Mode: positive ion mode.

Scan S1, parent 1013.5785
337.2515 Th, 0.07
354.1750 Th, 0.04
355.2296 Th, 0.04
355.2712 Th, 0.05
356.1803 Th, 0.05
450.2758 Th, 0.07
453.2943 Th, 0.04
462.2744 Th, 0.22
463.2747 Th, 0.07 <C32H35N2O+>
478.2821 Th, 0.07
480.2129 Th, 0.04
480.2825 Th, 0.29
481.2806 Th, 0.11
482.2902 Th, 0.06
496.2711 Th, 0.14
498.1865 Th, 0.06
498.2227 Th, 0.09
498.2870 Th, 1.00
499.2836 Th, 0.24
500.2913 Th, 0.19
501.2867 Th, 0.04
554.3015 Th, 0.04
Annotation: The ion is C52H89N2O13S2+. This ion alone may not settle the call. It comes off at 4.4 min.

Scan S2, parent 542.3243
104.1079 Th, 0.21 <C5H14NO+>
125.0005 Th, 0.11 <C2H6O4P+>
184.0730 Th, 1.00
185.0758 Th, 0.10
542.3288 Th, 0.05 <C28H49NO7P+ precursor>
Annotation: [M+H]+ of LPC 20:5, C28H48NO7P (rule-based lipid annotation). It comes off at 6.2 min.

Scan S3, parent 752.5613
121.1025 Th, 0.06
135.0752 Th, 0.05
147.1217 Th, 0.04
184.0730 Th, 1.00
185.0821 Th, 0.09
187.1476 Th, 0.06 <C14H19+>
203.1765 Th, 0.04
219.2067 Th, 0.05
341.2968 Th, 0.04
361.2731 Th, 0.10 <C23H37O3+>
362.2737 Th, 0.11
364.2424 Th, 0.04
389.3021 Th, 0.08
613.5443 Th, 0.04
Annotation: The ion is C43H79NO7P+. Class: Glycerophospholipids. It comes off at 8.7 min.

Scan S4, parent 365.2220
210.0804 Th, 0.06
223.0910 Th, 0.20
225.0820 Th, 0.18
235.0801 Th, 0.08
238.0715 Th, 0.22
239.0843 Th, 0.07
248.0952 Th, 0.08
251.0816 Th, 1.00 <C15H11N2O2+ (C8H18 lost)>
252.0539 Th, 0.06
252.0893 Th, 0.37 <C15H12N2O2+•>
253.1097 Th, 0.17 <C16H15NO2+•>
254.0950 Th, 0.07
265.0960 Th, 0.09 <C16H13N2O2+ (C7H16 lost)>
Annotation: Ion C23H29N2O2+, likely [M+H]+ of C23H28N2O2; structure open. Class: Anthracenes. It comes off at 8.9 min.

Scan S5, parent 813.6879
124.9977 Th, 0.05 <C4HN2O3+>
184.0730 Th, 1.00
185.0768 Th, 0.14
186.0782 Th, 0.04
187.0775 Th, 0.04
341.2999 Th, 0.03
627.5305 Th, 0.12
810.5906 Th, 0.03
Annotation: Ion C47H94N2O6P+, likely [M+H]+ of C47H93N2O6P; structure open. Class: Sphingolipids. It comes off at 10.1 min.

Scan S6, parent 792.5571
109.0965 Th, 0.04
125.0028 Th, 0.05
155.0140 Th, 0.03
163.9458 Th, 0.03
164.0058 Th, 0.10
184.0359 Th, 0.05 <C4H11NO5P+>
184.0734 Th, 1.00
185.0788 Th, 0.13
186.0786 Th, 0.03
605.5520 Th, 0.04
606.5486 Th, 0.06
649.5098 Th, 0.08
649.5520 Th, 0.04
653.5552 Th, 0.06
789.6543 Th, 0.04
790.5486 Th, 0.07
Annotation: Tentative composition C45H79NO8P+. It comes off at 10.2 min.

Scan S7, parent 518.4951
161.1274 Th, 0.05
224.1055 Th, 0.06
250.2484 Th, 0.11
262.2518 Th, 1.00 <C18H32N+>
263.2598 Th, 0.30
280.2638 Th, 0.12 <C18H34NO+>
Annotation: Ion C34H64NO2+, likely [M+H-H2O]+ of C34H65NO3; structure open. Class: Sphingolipids. It comes off at 11.0 min.

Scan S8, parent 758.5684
138.9041 Th, 0.05
146.9798 Th, 0.05
158.9710 Th, 0.03
184.0299 Th, 0.03
184.0720 Th, 1.00
185.0699 Th, 0.04
573.4894 Th, 0.04
641.4277 Th, 0.03
641.5116 Th, 0.15
642.5110 Th, 0.12 <C40H68NO5+ (C2H13O3P lost)>
Annotation: Lipid PC 34:2 (C42H80NO8P, [M+H]+); chains and positions are not fixed. It comes off at 12.5 min.

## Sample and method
Sample origin: Mus musculus
Mass spectrometer: maXis
Background: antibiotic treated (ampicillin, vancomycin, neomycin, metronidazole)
Treatment: gavage of Tyrosocholic acid
Extract: methanol-water (7:3)
Health: healthy
Material: gall bladder
Method: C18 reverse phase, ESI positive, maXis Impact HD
Project: Antibiotic Mice All Tissue
